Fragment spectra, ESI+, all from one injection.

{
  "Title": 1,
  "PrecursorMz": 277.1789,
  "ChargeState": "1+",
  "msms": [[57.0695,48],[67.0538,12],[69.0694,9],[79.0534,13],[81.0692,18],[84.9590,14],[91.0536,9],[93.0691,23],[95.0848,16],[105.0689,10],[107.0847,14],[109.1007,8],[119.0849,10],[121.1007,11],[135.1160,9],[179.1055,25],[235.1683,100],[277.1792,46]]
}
The ion is C17H25O3+. (p = 1.00). It comes off at 17.8 min.
Assigned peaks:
m/z 57.0695 C4H9+
m/z 67.0538 C5H7+
m/z 69.0694 C5H9+
m/z 79.0534 C6H7+ loss of C11H18O3
m/z 81.0692 C6H9+ loss of C11H16O3
m/z 91.0536 C7H7+ loss of C10H18O3
m/z 93.0691 C7H9+ loss of C10H16O3
m/z 95.0848 C7H11+ loss of C10H14O3
m/z 105.0689 C8H9+ loss of C9H16O3
m/z 107.0847 C8H11+ loss of C9H14O3
m/z 109.1007 C8H13+ loss of C9H12O3
m/z 119.0849 C9H11+ loss of C8H14O3
m/z 121.1007 C9H13+ loss of C8H12O3
m/z 135.1160 C10H15+ loss of C7H10O3
m/z 179.1055 C11H15O2+ loss of C6H10O
m/z 235.1683 C15H23O2+ loss of C2H2O
m/z 277.1792 C17H25O3+ precursor

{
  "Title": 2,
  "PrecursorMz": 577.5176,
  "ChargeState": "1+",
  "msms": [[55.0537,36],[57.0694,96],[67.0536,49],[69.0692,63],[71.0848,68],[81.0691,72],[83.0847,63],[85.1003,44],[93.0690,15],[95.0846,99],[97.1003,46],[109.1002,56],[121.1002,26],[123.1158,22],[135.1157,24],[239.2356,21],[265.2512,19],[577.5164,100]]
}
Ion formula probably C37H69O4+. It comes off at 17.8 min.
Assigned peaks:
m/z 55.0537 C4H7+
m/z 57.0694 C4H9+
m/z 67.0536 C5H7+
m/z 69.0692 C5H9+
m/z 71.0848 C5H11+
m/z 81.0691 C6H9+
m/z 83.0847 C6H11+
m/z 85.1003 C6H13+
m/z 93.0690 C7H9+
m/z 95.0846 C7H11+
m/z 97.1003 C7H13+
m/z 109.1002 C8H13+
m/z 121.1002 C9H13+
m/z 123.1158 C9H15+
m/z 135.1157 C10H15+
m/z 239.2356 C16H31O+
m/z 265.2512 C18H33O+
m/z 577.5164 C37H69O4+ precursor

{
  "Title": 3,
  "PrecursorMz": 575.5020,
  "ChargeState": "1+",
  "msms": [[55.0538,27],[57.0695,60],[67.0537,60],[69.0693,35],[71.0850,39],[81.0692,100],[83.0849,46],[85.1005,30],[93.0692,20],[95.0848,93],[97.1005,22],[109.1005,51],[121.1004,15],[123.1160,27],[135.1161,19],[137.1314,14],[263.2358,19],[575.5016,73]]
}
C37H67O4+; most likely C37H68O5 as [M+H-H2O]+. No structure assigned. Likely class: Glycerolipids. (p = 0.95). It comes off at 17.7 min.
Assigned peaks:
m/z 55.0538 C4H7+
m/z 57.0695 C4H9+
m/z 67.0537 C5H7+
m/z 69.0693 C5H9+
m/z 71.0850 C5H11+
m/z 81.0692 C6H9+
m/z 83.0849 C6H11+
m/z 85.1005 C6H13+
m/z 93.0692 C7H9+
m/z 95.0848 C7H11+
m/z 97.1005 C7H13+
m/z 109.1005 C8H13+
m/z 121.1004 C9H13+
m/z 123.1160 C9H15+
m/z 135.1161 C10H15+
m/z 137.1314 C10H17+
m/z 263.2358 C18H31O+
m/z 575.5016 C37H67O4+ precursor

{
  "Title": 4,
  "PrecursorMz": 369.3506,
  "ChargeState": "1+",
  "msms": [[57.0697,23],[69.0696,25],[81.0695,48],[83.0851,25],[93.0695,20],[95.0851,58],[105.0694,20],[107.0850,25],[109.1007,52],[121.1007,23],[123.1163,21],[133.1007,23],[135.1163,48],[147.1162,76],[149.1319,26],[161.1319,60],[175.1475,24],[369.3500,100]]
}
The ion is C27H45+. Likely class: Steroids and steroid derivatives. (p = 1.00). It comes off at 17.8 min.
Assigned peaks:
m/z 57.0697 C4H9+
m/z 69.0696 C5H9+
m/z 81.0695 C6H9+
m/z 83.0851 C6H11+
m/z 93.0695 C7H9+
m/z 95.0851 C7H11+
m/z 105.0694 C8H9+
m/z 107.0850 C8H11+
m/z 109.1007 C8H13+
m/z 121.1007 C9H13+
m/z 123.1163 C9H15+
m/z 133.1007 C10H13+
m/z 135.1163 C10H15+
m/z 147.1162 C11H15+
m/z 149.1319 C11H17+
m/z 161.1319 C12H17+
m/z 175.1475 C13H19+ loss of C14H26
m/z 369.3500 C27H45+ precursor

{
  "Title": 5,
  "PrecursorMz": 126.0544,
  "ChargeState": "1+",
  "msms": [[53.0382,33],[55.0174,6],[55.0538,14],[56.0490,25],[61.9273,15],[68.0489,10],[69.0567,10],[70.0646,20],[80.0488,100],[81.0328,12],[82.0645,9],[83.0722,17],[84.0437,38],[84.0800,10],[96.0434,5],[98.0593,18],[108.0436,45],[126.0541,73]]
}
The ion is C6H8NO2+. (p = 1.00). It comes off at 17.8 min.
Assigned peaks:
m/z 53.0382 C4H5+ loss of C2H3NO2
m/z 55.0174 C3H3O+ loss of C3H5NO
m/z 55.0538 C4H7+ loss of C2HNO2
m/z 56.0490 C3H6N+ loss of C3H2O2
m/z 68.0489 C4H6N+ loss of C2H2O2
m/z 70.0646 C4H8N+ loss of C2O2
m/z 80.0488 C5H6N+ loss of CH2O2
m/z 81.0328 C5H5O+ loss of CH3NO
m/z 82.0645 C5H8N+ loss of CO2
m/z 84.0437 C4H6NO+ loss of C2H2O
m/z 96.0434 C5H6NO+ loss of CH2O
m/z 98.0593 C5H8NO+ loss of CO
m/z 108.0436 C6H6NO+ loss of H2O
m/z 126.0541 C6H8NO2+ precursor

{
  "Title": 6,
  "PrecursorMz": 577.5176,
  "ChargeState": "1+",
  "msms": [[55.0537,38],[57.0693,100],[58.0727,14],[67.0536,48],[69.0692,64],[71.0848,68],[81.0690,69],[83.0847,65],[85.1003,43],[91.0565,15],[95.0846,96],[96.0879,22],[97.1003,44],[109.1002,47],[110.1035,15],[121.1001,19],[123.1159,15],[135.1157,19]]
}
Ion formula probably C37H69O4+. It comes off at 17.8 min.
Assigned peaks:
m/z 55.0537 C4H7+
m/z 57.0693 C4H9+
m/z 67.0536 C5H7+
m/z 69.0692 C5H9+
m/z 71.0848 C5H11+
m/z 81.0690 C6H9+
m/z 83.0847 C6H11+
m/z 85.1003 C6H13+
m/z 95.0846 C7H11+
m/z 97.1003 C7H13+
m/z 109.1002 C8H13+
m/z 121.1001 C9H13+
m/z 123.1159 C9H15+
m/z 135.1157 C10H15+

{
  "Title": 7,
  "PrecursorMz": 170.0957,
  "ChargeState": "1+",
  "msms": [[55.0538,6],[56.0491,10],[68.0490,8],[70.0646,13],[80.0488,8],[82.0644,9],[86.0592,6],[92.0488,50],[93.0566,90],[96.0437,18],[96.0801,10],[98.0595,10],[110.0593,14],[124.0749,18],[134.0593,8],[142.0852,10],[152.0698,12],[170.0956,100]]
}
The ion is C12H12N+. Likely class: Benzene and substituted derivatives. (p = 1.00). It comes off at 17.8 min.
Assigned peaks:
m/z 55.0538 C4H7+ loss of C8H5N
m/z 56.0491 C3H6N+ loss of C9H6
m/z 68.0490 C4H6N+ loss of C8H6
m/z 70.0646 C4H8N+ loss of C8H4
m/z 80.0488 C5H6N+ loss of C7H6
m/z 82.0644 C5H8N+ loss of C7H4
m/z 92.0488 C6H6N+ loss of C6H6
m/z 93.0566 C6H7N+•
m/z 170.0956 C12H12N+ precursor

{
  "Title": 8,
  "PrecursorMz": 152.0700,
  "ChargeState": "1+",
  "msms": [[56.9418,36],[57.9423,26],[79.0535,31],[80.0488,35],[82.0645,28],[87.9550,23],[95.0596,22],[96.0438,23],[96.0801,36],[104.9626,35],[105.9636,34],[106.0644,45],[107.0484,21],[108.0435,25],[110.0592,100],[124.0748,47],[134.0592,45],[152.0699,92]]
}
The ion is C8H10NO2+. (p = 0.98). It comes off at 17.8 min.
Assigned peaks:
m/z 79.0535 C6H7+ loss of C2H3NO2
m/z 80.0488 C5H6N+ loss of C3H4O2
m/z 82.0645 C5H8N+ loss of C3H2O2
m/z 96.0438 C5H6NO+ loss of C3H4O
m/z 96.0801 C6H10N+ loss of C2O2
m/z 106.0644 C7H8N+ loss of CH2O2
m/z 107.0484 C7H7O+ loss of CH3NO
m/z 108.0435 C6H6NO+ loss of C2H4O
m/z 110.0592 C6H8NO+ loss of C2H2O
m/z 124.0748 C7H10NO+ loss of CO
m/z 134.0592 C8H8NO+ loss of H2O
m/z 152.0699 C8H10NO2+ precursor

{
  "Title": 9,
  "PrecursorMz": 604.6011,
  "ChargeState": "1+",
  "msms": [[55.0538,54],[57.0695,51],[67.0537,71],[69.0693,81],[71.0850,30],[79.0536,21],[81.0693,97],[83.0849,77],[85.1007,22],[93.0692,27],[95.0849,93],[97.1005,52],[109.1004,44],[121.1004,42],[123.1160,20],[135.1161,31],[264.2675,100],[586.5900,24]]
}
Level 3: Cer 18:1;O2/22:0 | C40H79NO3 | [M+H-H2O]+. It comes off at 17.8 min.
Assigned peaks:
m/z 55.0538 C4H7+
m/z 57.0695 C4H9+
m/z 67.0537 C5H7+
m/z 69.0693 C5H9+
m/z 71.0850 C5H11+
m/z 79.0536 C6H7+
m/z 81.0693 C6H9+
m/z 83.0849 C6H11+
m/z 85.1007 C6H13+
m/z 93.0692 C7H9+
m/z 95.0849 C7H11+
m/z 97.1005 C7H13+
m/z 109.1004 C8H13+
m/z 121.1004 C9H13+
m/z 123.1160 C9H15+
m/z 135.1161 C10H15+
m/z 264.2675 C18H34N+
m/z 586.5900 C40H76NO+ loss of H2O

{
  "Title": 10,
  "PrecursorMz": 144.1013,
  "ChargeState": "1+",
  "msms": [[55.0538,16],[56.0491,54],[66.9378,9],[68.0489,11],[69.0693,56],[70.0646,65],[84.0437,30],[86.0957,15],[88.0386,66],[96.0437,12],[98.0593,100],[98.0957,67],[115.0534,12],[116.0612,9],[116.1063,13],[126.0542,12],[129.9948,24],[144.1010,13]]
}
The ion is C7H14NO2+. (p = 0.99). It comes off at 17.8 min.
Assigned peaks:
m/z 55.0538 C4H7+ loss of C3H7NO2
m/z 56.0491 C3H6N+ loss of C4H8O2
m/z 68.0489 C4H6N+ loss of C3H8O2
m/z 69.0693 C5H9+ loss of C2H5NO2
m/z 70.0646 C4H8N+ loss of C3H6O2
m/z 84.0437 C4H6NO+ loss of C3H8O
m/z 86.0957 C5H12N+ loss of C2H2O2
m/z 88.0386 C3H6NO2+ loss of C4H8
m/z 96.0437 C5H6NO+ loss of C2H8O
m/z 98.0593 C5H8NO+ loss of C2H6O
m/z 98.0957 C6H12N+ loss of CH2O2
m/z 116.1063 C6H14NO+ loss of CO
m/z 144.1010 C7H14NO2+ precursor

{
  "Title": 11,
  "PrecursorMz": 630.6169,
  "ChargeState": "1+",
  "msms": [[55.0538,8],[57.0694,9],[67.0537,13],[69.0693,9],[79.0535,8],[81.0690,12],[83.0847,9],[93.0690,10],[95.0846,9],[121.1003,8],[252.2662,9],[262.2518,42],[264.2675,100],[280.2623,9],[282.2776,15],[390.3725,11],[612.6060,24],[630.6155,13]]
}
Level 3: Cer 42:2;O2 | C42H81NO3 | [M+H-H2O]+. It comes off at 17.8 min.
Assigned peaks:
m/z 55.0538 C4H7+
m/z 57.0694 C4H9+
m/z 67.0537 C5H7+
m/z 69.0693 C5H9+
m/z 79.0535 C6H7+
m/z 81.0690 C6H9+
m/z 83.0847 C6H11+
m/z 93.0690 C7H9+
m/z 95.0846 C7H11+
m/z 121.1003 C9H13+
m/z 252.2662 C17H34N+
m/z 262.2518 C18H32N+
m/z 264.2675 C18H34N+
m/z 280.2623 C18H34NO+
m/z 282.2776 C18H36NO+
m/z 630.6155 C42H80NO2+ precursor

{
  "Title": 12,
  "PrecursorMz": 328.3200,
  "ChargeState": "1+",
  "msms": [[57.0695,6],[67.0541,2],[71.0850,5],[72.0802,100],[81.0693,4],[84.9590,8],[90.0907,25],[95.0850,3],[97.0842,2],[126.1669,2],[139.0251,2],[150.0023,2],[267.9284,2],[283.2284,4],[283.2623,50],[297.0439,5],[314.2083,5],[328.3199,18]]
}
C20H42NO2+; most likely C20H41NO2 as [M+H]+. No structure assigned. Likely class: Fatty Acyls. (p = 0.94). It comes off at 17.8 min.
Chance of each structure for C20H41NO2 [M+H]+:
0.16 2-(dimethylamino)ethyl hexadecanoate, CCCCCCCCCCCCCCCC(=O)OCCN(C)C
0.09 1-(dimethylamino)ethyl hexadecanoate, CCCCCCCCCCCCCCCC(=O)OC(C)N(C)C
0.75 other
Assigned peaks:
m/z 57.0695 C4H9+
m/z 71.0850 C5H11+
m/z 72.0802 C4H10N+
m/z 90.0907 C4H12NO+
m/z 328.3199 C20H42NO2+ precursor

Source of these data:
Instrument: Orbitrap Fusion Lumos
Method: C18 HSS T3, positive mode
Run type: blank
Study: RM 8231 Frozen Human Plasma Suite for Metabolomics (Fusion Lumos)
